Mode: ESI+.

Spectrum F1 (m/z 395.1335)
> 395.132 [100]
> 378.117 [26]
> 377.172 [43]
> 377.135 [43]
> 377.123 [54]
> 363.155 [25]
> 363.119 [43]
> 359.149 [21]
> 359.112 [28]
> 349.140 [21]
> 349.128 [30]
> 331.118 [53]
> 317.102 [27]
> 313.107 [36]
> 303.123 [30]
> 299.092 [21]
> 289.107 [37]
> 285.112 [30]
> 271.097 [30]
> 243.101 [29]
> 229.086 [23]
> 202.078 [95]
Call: Level 4: C19H22O9 | [M+H]+. Eluted at 3.5 min.
Fragment ions: 395.132 C19H23O9+ precursor; 377.123 C19H21O8+ (H2O lost); 359.112 C19H19O7+ (2 H2O lost); 349.128 C18H21O7+ (CH2O2 lost); 331.118 C18H19O6+ (CH2O2 + H2O lost); 317.102 C17H17O6+ (C2H6O3 lost); 313.107 C18H17O5+ (CH6O4 lost); 303.123 C17H19O5+ (C2H4O4 lost); 299.092 C17H15O5+ (C2H8O4 lost); 289.107 C16H17O5+; 285.112 C17H17O4+; 271.097 C16H15O4+; 243.101 C15H15O3+; 229.086 C14H13O3+

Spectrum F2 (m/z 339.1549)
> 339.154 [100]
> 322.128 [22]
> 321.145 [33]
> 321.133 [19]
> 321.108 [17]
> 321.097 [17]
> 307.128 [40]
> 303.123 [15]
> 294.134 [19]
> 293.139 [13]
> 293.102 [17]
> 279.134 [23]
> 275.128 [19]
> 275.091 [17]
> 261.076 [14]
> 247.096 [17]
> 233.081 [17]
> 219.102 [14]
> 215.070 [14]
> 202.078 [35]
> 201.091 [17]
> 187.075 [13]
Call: Ion formula C16H23N2O6+; adduct and structure open. (p = 0.98). Eluted at 3.6 min.
Fragment ions: 339.154 C16H23N2O6+ precursor; 322.128 C16H20NO6+ (NH3 lost); 321.145 C16H21N2O5+ (H2O lost); 307.128 C15H19N2O5+ (CH4O lost); 294.134 C15H20NO5+ (CH3NO lost); 293.102 C15H17O6+ (CH6N2 lost); 279.134 C14H19N2O4+ (C2H4O2 lost); 275.091 C15H15O5+ (CH8N2O lost); 261.076 C14H13O5+ (C2H10N2O lost); 247.096 C14H15O4+ (C2H8N2O2 lost); 233.081 C13H13O4+; 219.102 C13H15O3+; 215.070 C13H11O3+; 201.091 C13H13O2+; 187.075 C12H11O2+

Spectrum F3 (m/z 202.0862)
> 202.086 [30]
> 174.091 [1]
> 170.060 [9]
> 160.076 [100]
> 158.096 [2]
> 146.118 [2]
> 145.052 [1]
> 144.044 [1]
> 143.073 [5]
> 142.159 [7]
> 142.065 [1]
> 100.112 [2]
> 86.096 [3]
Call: Unassigned. Eluted at 3.6 min.

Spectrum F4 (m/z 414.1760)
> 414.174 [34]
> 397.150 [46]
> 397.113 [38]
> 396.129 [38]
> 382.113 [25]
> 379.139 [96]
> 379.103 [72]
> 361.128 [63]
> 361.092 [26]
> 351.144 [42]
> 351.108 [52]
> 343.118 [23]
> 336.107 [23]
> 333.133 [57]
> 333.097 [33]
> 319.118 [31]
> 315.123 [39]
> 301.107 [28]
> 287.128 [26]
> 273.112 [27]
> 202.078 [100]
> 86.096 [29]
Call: Ion formula C19H28NO9+; adduct and structure open. (p = 0.99). Eluted at 3.7 min.
Fragment ions: 414.174 C19H28NO9+ precursor; 397.150 C19H25O9+ (NH3 lost); 379.139 C19H23O8+ (H2O + NH3 lost); 361.128 C19H21O7+ (2 H2O + NH3 lost); 351.144 C18H23O7+ (CH5NO2 lost); 351.108 C17H19O8+ (C2H9NO lost); 343.118 C19H19O6+ (H9NO3 lost); 336.107 C16H18NO7+ (C3H10O2 lost); 333.133 C18H21O6+ (CH7NO3 lost); 333.097 C17H17O7+ (C2H11NO2 lost); 319.118 C17H19O6+ (C2H9NO3 lost); 315.123 C18H19O5+ (CH9NO4 lost); 301.107 C17H17O5+; 287.128 C17H19O4+; 273.112 C16H17O4+

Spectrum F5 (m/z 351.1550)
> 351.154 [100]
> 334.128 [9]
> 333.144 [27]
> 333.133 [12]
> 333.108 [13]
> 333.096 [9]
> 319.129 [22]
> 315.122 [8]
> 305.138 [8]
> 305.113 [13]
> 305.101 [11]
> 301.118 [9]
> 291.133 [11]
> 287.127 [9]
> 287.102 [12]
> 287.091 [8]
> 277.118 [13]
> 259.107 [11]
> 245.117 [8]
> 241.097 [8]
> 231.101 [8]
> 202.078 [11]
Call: Ion formula probably C17H23N2O6+. (p = 0.82). Eluted at 3.4 min.
Fragment ions: 351.154 C17H23N2O6+ precursor; 334.128 C17H20NO6+ (NH3 lost); 333.144 C17H21N2O5+ (H2O lost); 319.129 C16H19N2O5+ (CH4O lost); 305.113 C15H17N2O5+ (C2H6O lost); 305.101 C16H17O6+ (CH6N2 lost); 301.118 C16H17N2O4+ (CH6O2 lost); 291.133 C15H19N2O4+ (C2H4O2 lost); 287.102 C15H15N2O4+ (C2H8O2 lost); 287.091 C16H15O5+ (CH8N2O lost); 277.118 C14H17N2O4+ (C3H6O2 lost); 259.107 C14H15N2O3+ (C3H8O3 lost); 245.117 C15H17O3+; 241.097 C14H13N2O2+; 231.101 C14H15O3+

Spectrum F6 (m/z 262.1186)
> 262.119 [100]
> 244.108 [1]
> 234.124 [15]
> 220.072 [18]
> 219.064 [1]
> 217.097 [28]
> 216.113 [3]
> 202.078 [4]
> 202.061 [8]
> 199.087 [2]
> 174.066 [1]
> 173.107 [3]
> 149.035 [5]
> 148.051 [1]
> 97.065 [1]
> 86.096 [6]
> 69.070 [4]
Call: Level 2: Imazapyr | C13H15N3O3 | [M+H]+ | CC(C)C1(C)N=C(c2ncccc2C(=O)O)NC1=O A positional isomer or stereoisomer could give the same spectrum. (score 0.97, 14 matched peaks). Eluted at 3.7 min.
Fragment ions: 262.119 C13H16N3O3+ precursor; 244.108 C13H14N3O2+ (H2O lost); 234.124 C12H16N3O2+ (CO lost); 220.072 C10H10N3O3+ (C3H6 lost); 217.097 C12H13N2O2+ (CH3NO lost); 216.113 C12H14N3O+ (CH2O2 lost); 202.061 C10H8N3O2+ (C3H8O lost); 199.087 C12H11N2O+ (CH5NO2 lost); 174.066 C9H8N3O+ (C4H8O2 lost); 173.107 C11H13N2+ (C2H3NO3 lost); 149.035 C7H5N2O2+; 148.051 C7H6N3O+; 97.065 C6H9O+; 86.096 C5H12N+; 69.070 C5H9+

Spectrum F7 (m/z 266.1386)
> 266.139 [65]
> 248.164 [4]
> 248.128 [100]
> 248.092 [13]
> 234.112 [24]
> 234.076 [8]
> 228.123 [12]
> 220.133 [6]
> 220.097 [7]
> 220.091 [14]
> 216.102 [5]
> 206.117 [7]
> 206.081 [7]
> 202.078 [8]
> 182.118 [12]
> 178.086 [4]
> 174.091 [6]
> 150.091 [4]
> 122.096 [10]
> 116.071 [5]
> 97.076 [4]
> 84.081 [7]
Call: Ion formula C14H20NO4+; adduct and structure open. (p = 1.00). Eluted at 3.4 min.
Fragment ions: 266.139 C14H20NO4+ precursor; 248.128 C14H18NO3+ (H2O lost); 234.112 C13H16NO3+ (CH4O lost); 228.123 C11H18NO4+ (C3H2 lost); 220.133 C13H18NO2+ (CH2O2 lost); 220.097 C12H14NO3+ (C2H6O lost); 216.102 C13H14NO2+ (CH6O2 lost); 206.117 C12H16NO2+ (C2H4O2 lost); 206.081 C11H12NO3+ (C3H8O lost); 182.118 C10H16NO2+ (C4H4O2 lost); 174.091 C11H12NO+ (C3H8O3 lost); 150.091 C9H12NO+; 122.096 C8H12N+; 116.071 C5H10NO2+; 84.081 C5H10N+

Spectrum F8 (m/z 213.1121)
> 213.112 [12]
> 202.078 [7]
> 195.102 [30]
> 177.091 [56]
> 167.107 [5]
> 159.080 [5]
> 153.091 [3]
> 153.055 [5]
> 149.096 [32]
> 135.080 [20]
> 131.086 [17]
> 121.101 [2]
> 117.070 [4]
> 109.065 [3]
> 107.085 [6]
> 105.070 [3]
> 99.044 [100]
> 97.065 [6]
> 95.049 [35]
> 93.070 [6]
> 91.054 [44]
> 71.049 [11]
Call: Ion formula C11H17O4+; adduct and structure open. (p = 1.00). Eluted at 3.6 min.
Fragment ions: 213.112 C11H17O4+ precursor; 195.102 C11H15O3+ (H2O lost); 177.091 C11H13O2+ (2 H2O lost); 167.107 C10H15O2+ (CH2O2 lost); 159.080 C11H11O+ (3 H2O lost); 153.055 C8H9O3+ (C3H8O lost); 149.096 C10H13O+ (CH2O2 + H2O lost); 135.080 C9H11O+ (C2H6O3 lost); 131.086 C10H11+ (CH6O4 lost); 107.085 C8H11+; 99.044 C5H7O2+; 97.065 C6H9O+; 95.049 C6H7O+; 93.070 C7H9+; 91.054 C7H7+; 71.049 C4H7O+

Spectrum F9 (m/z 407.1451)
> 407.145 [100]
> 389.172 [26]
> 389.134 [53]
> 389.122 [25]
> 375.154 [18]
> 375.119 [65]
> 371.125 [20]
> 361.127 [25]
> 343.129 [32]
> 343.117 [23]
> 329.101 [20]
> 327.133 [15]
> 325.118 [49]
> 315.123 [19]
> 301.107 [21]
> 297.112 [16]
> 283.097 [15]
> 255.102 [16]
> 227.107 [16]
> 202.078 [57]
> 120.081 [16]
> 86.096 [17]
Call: C19H23N2O8+ fits the precursor and fragments; [M+H]+ of C19H22N2O8. Structure not assigned. Eluted at 3.6 min.
Fragment ions: 407.145 C19H23N2O8+ precursor; 389.134 C19H21N2O7+ (H2O lost); 375.119 C18H19N2O7+ (CH4O lost); 343.129 C18H19N2O5+ (CH2O2 + H2O lost); 329.101 C18H17O6+ (CH6N2O2 lost); 327.133 C18H19N2O4+ (CH4O4 lost); 325.118 C18H17N2O4+ (CH6O4 lost); 315.123 C18H19O5+ (CH4N2O3 lost); 301.107 C17H17O5+; 297.112 C18H17O4+; 283.097 C17H15O4+; 255.102 C16H15O3+; 227.107 C15H15O2+; 120.081 C8H10N+; 86.096 C5H12N+

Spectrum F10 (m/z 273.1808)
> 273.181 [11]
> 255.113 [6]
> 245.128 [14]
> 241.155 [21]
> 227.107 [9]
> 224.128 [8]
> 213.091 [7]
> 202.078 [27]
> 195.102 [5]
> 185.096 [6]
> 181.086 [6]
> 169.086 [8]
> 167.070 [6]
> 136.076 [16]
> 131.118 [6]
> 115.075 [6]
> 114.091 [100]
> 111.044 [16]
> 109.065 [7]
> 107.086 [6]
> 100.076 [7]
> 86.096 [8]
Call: Likely formula C13H24N2O4 ([M+H]+, ion C13H25N2O4+). Likely class: Fatty Acyls. (p = 0.97). Eluted at 3.6 min.
Fragment ions: 273.181 C13H25N2O4+ precursor; 241.155 C12H21N2O3+ (CH4O lost); 224.128 C12H18NO3+ (CH7NO lost); 195.102 C11H15O3+ (C2H10N2O lost); 181.086 C10H13O3+ (C3H12N2O lost); 169.086 C9H13O3+; 136.076 C8H10NO+; 131.118 C6H15N2O+; 115.075 C6H11O2+; 114.091 C6H12NO+; 111.044 C6H7O2+; 109.065 C7H9O+; 107.086 C8H11+; 100.076 C5H10NO+; 86.096 C5H12N+

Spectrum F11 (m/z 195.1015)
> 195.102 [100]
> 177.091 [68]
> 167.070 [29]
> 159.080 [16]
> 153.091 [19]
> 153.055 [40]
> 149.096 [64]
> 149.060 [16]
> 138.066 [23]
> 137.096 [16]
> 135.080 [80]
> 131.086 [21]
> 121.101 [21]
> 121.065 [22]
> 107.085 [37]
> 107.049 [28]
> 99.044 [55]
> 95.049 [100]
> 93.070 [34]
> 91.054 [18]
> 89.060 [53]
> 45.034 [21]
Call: Ion formula C11H15O3+; adduct and structure open. (p = 1.00). Eluted at 3.6 min.
Fragment ions: 195.102 C11H15O3+ precursor; 177.091 C11H13O2+ (H2O lost); 167.070 C9H11O3+ (C2H4 lost); 159.080 C11H11O+ (2 H2O lost); 153.091 C9H13O2+ (C2H2O lost); 153.055 C8H9O3+ (C3H6 lost); 149.096 C10H13O+ (CH2O2 lost); 149.060 C9H9O2+ (C2H6O lost); 135.080 C9H11O+ (C2H4O2 lost); 131.086 C10H11+ (CH2O2 + H2O lost); 121.065 C8H9O+ (C3H6O2 lost); 107.085 C8H11+ (C3H4O3 lost); 107.049 C7H7O+ (C4H8O2 lost); 99.044 C5H7O2+ (C6H8O lost); 95.049 C6H7O+; 93.070 C7H9+; 91.054 C7H7+; 45.034 C2H5O+

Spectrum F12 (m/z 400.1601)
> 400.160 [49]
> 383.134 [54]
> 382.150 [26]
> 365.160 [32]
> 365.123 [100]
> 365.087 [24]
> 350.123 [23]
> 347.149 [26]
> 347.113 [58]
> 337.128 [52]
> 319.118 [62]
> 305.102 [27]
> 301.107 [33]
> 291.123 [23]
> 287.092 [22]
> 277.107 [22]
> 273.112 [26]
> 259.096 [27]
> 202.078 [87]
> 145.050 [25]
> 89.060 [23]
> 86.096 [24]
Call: Ion formula C18H26NO9+; adduct and structure open. (p = 1.00). Eluted at 3.6 min.
Fragment ions: 400.160 C18H26NO9+ precursor; 383.134 C18H23O9+ (NH3 lost); 382.150 C18H24NO8+ (H2O lost); 365.123 C18H21O8+ (H2O + NH3 lost); 350.123 C17H20NO7+ (CH6O2 lost); 347.113 C18H19O7+ (2 H2O + NH3 lost); 337.128 C17H21O7+ (CH5NO2 lost); 319.118 C17H19O6+ (CH7NO3 lost); 305.102 C16H17O6+ (C2H9NO3 lost); 301.107 C17H17O5+ (CH9NO4 lost); 291.123 C16H19O5+; 287.092 C16H15O5+; 277.107 C15H17O5+; 273.112 C16H17O4+; 259.096 C15H15O4+; 145.050 C6H9O4+; 89.060 C4H9O2+

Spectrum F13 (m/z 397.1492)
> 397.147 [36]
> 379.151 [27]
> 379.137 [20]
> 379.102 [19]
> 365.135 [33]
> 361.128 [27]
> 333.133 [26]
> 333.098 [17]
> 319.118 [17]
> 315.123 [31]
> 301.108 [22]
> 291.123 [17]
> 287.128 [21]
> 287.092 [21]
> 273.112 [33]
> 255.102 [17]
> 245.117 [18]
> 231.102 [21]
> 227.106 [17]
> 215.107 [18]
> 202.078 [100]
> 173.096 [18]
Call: Ion formula C19H25O9+; adduct and structure open. (p = 0.99). Eluted at 3.7 min.
Fragment ions: 397.147 C19H25O9+ precursor; 361.128 C19H21O7+ (2 H2O lost); 333.133 C18H21O6+ (CH2O2 + H2O lost); 333.098 C17H17O7+ (C2H8O2 lost); 319.118 C17H19O6+ (C2H6O3 lost); 315.123 C18H19O5+ (CH6O4 lost); 301.108 C17H17O5+ (C2H8O4 lost); 291.123 C16H19O5+; 287.128 C17H19O4+; 287.092 C16H15O5+; 273.112 C16H17O4+; 255.102 C16H15O3+; 245.117 C15H17O3+; 231.102 C14H15O3+; 227.106 C15H15O2+; 215.107 C14H15O2+; 173.096 C12H13O+

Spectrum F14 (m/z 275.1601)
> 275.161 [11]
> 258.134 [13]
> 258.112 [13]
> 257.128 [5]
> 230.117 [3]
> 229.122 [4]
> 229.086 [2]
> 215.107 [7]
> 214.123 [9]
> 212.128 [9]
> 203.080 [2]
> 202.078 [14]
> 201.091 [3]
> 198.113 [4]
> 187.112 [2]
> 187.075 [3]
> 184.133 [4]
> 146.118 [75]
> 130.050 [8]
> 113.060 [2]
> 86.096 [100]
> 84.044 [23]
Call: Level 3: related to the [M+H]+ ion of gamma-Glutamylleucine, CC(C)CC(NC(=O)CCC(N)C(=O)O)C(=O)O, with +CH2 (+14.0157 Da). (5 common, 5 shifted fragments) Formula C12H22N2O5, [M+H]+. Suggests one more CH2 (methylated form or homolog). The formula is firmer than the structure. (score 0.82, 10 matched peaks). Eluted at 3.5 min.
Fragment ions: 275.161 C12H23N2O5+ precursor; 258.134 C12H20NO5+ (NH3 lost); 212.128 C11H18NO3+ (CH5NO2 lost); 198.113 C10H16NO3+ (C2H7NO2 lost); 184.133 C10H18NO2+ (C2H5NO3 lost); 146.118 C7H16NO2+; 130.050 C5H8NO3+; 86.096 C5H12N+; 84.044 C4H6NO+

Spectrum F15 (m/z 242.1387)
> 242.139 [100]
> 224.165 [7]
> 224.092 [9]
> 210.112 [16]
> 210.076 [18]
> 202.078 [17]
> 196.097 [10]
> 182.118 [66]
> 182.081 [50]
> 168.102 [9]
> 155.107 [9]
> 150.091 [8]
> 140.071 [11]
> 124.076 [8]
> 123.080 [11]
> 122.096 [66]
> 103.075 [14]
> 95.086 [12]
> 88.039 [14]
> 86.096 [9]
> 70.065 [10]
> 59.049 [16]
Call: Ion formula C12H20NO4+; adduct and structure open. (p = 0.99). Eluted at 3.5 min.
Fragment ions: 242.139 C12H20NO4+ precursor; 210.112 C11H16NO3+ (CH4O lost); 196.097 C10H14NO3+ (C2H6O lost); 182.118 C10H16NO2+ (C2H4O2 lost); 182.081 C9H12NO3+ (C3H8O lost); 168.102 C9H14NO2+ (C3H6O2 lost); 155.107 C9H15O2+ (C3H5NO2 lost); 150.091 C9H12NO+ (C3H8O3 lost); 140.071 C7H10NO2+; 124.076 C7H10NO+; 122.096 C8H12N+; 103.075 C5H11O2+; 95.086 C7H11+; 88.039 C3H6NO2+; 86.096 C5H12N+; 70.065 C4H8N+; 59.049 C3H7O+

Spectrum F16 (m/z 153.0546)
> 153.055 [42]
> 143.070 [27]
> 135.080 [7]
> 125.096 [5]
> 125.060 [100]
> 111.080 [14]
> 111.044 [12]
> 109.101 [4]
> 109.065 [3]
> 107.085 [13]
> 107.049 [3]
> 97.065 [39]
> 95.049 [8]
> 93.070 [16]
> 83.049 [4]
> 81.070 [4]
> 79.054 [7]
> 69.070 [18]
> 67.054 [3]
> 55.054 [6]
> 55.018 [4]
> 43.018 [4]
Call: Ion formula C8H9O3+; adduct and structure open. (p = 1.00). Eluted at 3.6 min.
Fragment ions: 153.055 C8H9O3+ precursor; 125.060 C7H9O2+ (CO lost); 111.044 C6H7O2+ (C2H2O lost); 97.065 C6H9O+ (C2O2 lost); 95.049 C6H7O+ (C2H2O2 lost); 83.049 C5H7O+ (C3H2O2 lost); 81.070 C6H9+ (C2O3 lost); 79.054 C6H7+ (C2H2O3 lost); 69.070 C5H9+ (C3O3 lost); 55.054 C4H7+ (C4H2O3 lost); 55.018 C3H3O+ (C5H6O2 lost); 43.018 C2H3O+

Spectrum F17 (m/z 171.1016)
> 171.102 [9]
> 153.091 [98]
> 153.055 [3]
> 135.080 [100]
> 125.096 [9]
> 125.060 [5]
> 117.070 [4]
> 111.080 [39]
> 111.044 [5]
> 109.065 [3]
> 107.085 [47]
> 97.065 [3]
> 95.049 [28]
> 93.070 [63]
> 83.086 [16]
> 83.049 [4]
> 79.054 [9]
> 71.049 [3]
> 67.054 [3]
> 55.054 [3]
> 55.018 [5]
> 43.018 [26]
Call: Level 3: related to the [M+H]+ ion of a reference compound, CC=CC(CC(=O)O)CC(=O)O, with +CH2 -O (-1.9793 Da). (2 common, 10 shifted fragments) Likely C9H14O3, observed as [M+H]+. The link is tentative. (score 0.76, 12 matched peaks). Eluted at 3.6 min.
Fragment ions: 171.102 C9H15O3+ precursor; 153.091 C9H13O2+ (H2O lost); 135.080 C9H11O+ (2 H2O lost); 125.096 C8H13O+ (CH2O2 lost); 111.080 C7H11O+ (C2H4O2 lost); 109.065 C7H9O+ (C2H6O2 lost); 107.085 C8H11+ (CH2O2 + H2O lost); 95.049 C6H7O+ (C3H8O2 lost); 93.070 C7H9+ (C2H6O3 lost); 83.086 C6H11+ (C3H4O3 lost); 83.049 C5H7O+ (C4H8O2 lost); 79.054 C6H7+ (C3H8O3 lost)

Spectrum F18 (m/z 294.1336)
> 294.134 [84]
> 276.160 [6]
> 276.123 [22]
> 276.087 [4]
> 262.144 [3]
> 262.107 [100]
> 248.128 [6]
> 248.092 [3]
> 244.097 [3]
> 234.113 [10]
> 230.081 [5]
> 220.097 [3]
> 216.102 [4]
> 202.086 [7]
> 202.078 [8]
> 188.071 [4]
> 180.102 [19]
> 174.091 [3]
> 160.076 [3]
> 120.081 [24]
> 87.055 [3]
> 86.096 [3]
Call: Ion formula C15H20NO5+; adduct and structure open. (p = 1.00). Eluted at 3.5 min.
Fragment ions: 294.134 C15H20NO5+ precursor; 276.123 C15H18NO4+ (H2O lost); 262.107 C14H16NO4+ (CH4O lost); 248.128 C14H18NO3+ (CH2O2 lost); 234.113 C13H16NO3+ (C2H4O2 lost); 230.081 C13H12NO3+ (C2H8O2 lost); 188.071 C11H10NO2+; 180.102 C10H14NO2+; 120.081 C8H10N+

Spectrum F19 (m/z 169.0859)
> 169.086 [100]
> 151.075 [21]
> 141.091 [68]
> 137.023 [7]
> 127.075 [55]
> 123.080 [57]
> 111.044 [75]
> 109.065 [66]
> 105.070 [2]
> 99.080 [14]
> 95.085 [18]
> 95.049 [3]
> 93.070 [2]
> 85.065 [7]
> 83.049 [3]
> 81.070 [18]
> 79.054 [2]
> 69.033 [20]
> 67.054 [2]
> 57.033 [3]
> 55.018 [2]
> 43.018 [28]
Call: No annotation. Eluted at 3.4 min.

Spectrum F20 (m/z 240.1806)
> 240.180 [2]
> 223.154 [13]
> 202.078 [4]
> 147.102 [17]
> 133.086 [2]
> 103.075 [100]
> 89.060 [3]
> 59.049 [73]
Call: Best structure, with high confidence: Tetraglyme, COCCOCCOCCOCCOC (C10H22O5, [M+NH4]+). (p = 0.99). Eluted at 3.5 min.
Structure candidates for C10H22O5 [M+NH4]+, most likely first: 99% Tetraglyme, COCCOCCOCCOCCOC; 1% none of these
Fragment ions: 240.180 C10H26NO5+ precursor; 223.154 C10H23O5+ (NH3 lost); 147.102 C7H15O3+ (piece *CCOCCOCCOC); 103.075 C5H11O2+ (piece *CCOCCOC); 59.049 C3H7O+

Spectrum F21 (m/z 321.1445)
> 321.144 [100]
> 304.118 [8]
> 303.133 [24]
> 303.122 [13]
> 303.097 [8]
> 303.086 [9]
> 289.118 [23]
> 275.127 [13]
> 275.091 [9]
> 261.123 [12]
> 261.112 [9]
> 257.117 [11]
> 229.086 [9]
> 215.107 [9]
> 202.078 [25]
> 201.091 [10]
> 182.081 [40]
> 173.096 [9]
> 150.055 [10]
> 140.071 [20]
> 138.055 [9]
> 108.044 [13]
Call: Ion formula C16H21N2O5+; adduct and structure open. (p = 0.99). Eluted at 3.6 min.
Fragment ions: 321.144 C16H21N2O5+ precursor; 304.118 C16H18NO5+ (NH3 lost); 303.133 C16H19N2O4+ (H2O lost); 289.118 C15H17N2O4+ (CH4O lost); 275.091 C15H15O5+ (CH6N2 lost); 261.123 C14H17N2O3+ (C2H4O2 lost); 261.112 C15H17O4+ (CH4N2O lost); 229.086 C14H13O3+ (C2H8N2O2 lost); 215.107 C14H15O2+; 201.091 C13H13O2+; 182.081 C9H12NO3+; 173.096 C12H13O+; 150.055 C8H8NO2+; 140.071 C7H10NO2+; 138.055 C7H8NO2+; 108.044 C6H6NO+

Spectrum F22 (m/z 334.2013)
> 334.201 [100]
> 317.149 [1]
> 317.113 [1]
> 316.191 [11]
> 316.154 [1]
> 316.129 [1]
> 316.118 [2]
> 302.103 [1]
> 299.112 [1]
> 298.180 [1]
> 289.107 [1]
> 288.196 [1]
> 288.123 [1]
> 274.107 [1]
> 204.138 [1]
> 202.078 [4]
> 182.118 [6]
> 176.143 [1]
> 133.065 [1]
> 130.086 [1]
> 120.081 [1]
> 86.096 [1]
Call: Likely formula C19H27NO4 ([M+H]+, ion C19H28NO4+). (p = 0.92). Eluted at 3.6 min.
Structure candidates for C19H27NO4 [M+H]+, most likely first: 51% Drotebanol, COc1ccc2c(c1OC)C13CCN(C)C(C2)C1(O)CCC(O)C3; 6% C=C1CC(O)C2C(OC(=O)C2N2CCCCC2)C2C(C)C(=O)CC12; 43% none of these
Fragment ions: 334.201 C19H28NO4+ precursor; 316.191 C19H26NO3+ (H2O lost); 298.180 C19H24NO2+ (2 H2O lost); 288.196 C18H26NO2+ (CH2O2 lost); 204.138 C13H18NO+; 182.118 C10H16NO2+; 176.143 C12H18N+; 133.065 C9H9O+; 130.086 C6H12NO2+; 120.081 C8H10N+; 86.096 C5H12N+

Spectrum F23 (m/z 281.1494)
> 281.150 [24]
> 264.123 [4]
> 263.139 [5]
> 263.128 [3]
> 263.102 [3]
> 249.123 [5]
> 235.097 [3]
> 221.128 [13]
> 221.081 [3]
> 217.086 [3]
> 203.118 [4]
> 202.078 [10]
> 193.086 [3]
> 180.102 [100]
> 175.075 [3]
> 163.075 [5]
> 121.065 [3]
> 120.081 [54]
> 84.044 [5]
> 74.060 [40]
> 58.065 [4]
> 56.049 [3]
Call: Likely formula C14H20N2O4 ([M+H]+, ion C14H21N2O4+). Likely class: Carboxylic acids and derivatives. (p = 0.97). Eluted at 3.6 min.
Structure candidates for C14H20N2O4 [M+H]+, most likely first: 17% COC(=O)C(Cc1ccccc1)NC(=O)C(N)C(C)O (in silico); 83% none of these
Fragment ions: 281.150 C14H21N2O4+ precursor; 263.139 C14H19N2O3+ (H2O lost); 249.123 C13H17N2O3+ (CH4O lost); 221.128 C12H17N2O2+ (C2H4O2 lost); 180.102 C10H14NO2+; 163.075 C10H11O2+; 120.081 C8H10N+; 84.044 C4H6NO+; 74.060 C3H8NO+

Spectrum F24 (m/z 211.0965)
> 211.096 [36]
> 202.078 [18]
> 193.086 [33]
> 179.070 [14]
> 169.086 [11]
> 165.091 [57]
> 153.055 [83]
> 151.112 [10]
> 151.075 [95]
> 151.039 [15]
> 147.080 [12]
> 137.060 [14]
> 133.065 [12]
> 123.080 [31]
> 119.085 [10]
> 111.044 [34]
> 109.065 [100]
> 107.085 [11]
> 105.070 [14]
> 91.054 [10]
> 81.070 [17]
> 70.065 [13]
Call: Ion C11H15O4+; neutral C11H14O4, RDBE 5; structure open. Eluted at 3.6 min.
Fragment ions: 211.096 C11H15O4+ precursor; 193.086 C11H13O3+ (H2O lost); 179.070 C10H11O3+ (CH4O lost); 169.086 C9H13O3+ (C2H2O lost); 165.091 C10H13O2+ (CH2O2 lost); 153.055 C8H9O3+ (C3H6O lost); 151.075 C9H11O2+ (C2H4O2 lost); 151.039 C8H7O3+ (C3H8O lost); 147.080 C10H11O+ (CH2O2 + H2O lost); 137.060 C8H9O2+ (C3H6O2 lost); 133.065 C9H9O+ (C2H6O3 lost); 119.085 C9H11+ (C2H4O4 lost); 111.044 C6H7O2+; 109.065 C7H9O+; 107.085 C8H11+; 105.070 C8H9+; 91.054 C7H7+; 81.070 C6H9+

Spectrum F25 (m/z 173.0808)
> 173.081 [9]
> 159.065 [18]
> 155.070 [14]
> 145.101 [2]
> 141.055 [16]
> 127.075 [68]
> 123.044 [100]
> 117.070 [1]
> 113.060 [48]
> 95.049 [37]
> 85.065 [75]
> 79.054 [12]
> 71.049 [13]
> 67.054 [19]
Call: Likely formula C8H12O4 ([M+H]+, ion C8H13O4+). (p = 0.89). Eluted at 3.5 min.
Fragment ions: 173.081 C8H13O4+ precursor; 159.065 C7H11O4+ (CH2 lost); 155.070 C8H11O3+ (H2O lost); 141.055 C7H9O3+ (CH4O lost); 127.075 C7H11O2+ (CH2O2 lost); 123.044 C7H7O2+ (CH6O2 lost); 113.060 C6H9O2+ (C2H4O2 lost); 95.049 C6H7O+ (C2H6O3 lost); 85.065 C5H9O+ (C3H4O3 lost); 79.054 C6H7+ (C2H6O4 lost); 71.049 C4H7O+; 67.054 C5H7+

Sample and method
MS platform: Orbitrap Exploris 120
Preparation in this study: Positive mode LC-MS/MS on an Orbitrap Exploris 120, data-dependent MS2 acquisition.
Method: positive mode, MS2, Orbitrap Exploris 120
Material: marine dissolved organic matter
Project: DOM Interlab LCMS Study - Lab 19
Keywords: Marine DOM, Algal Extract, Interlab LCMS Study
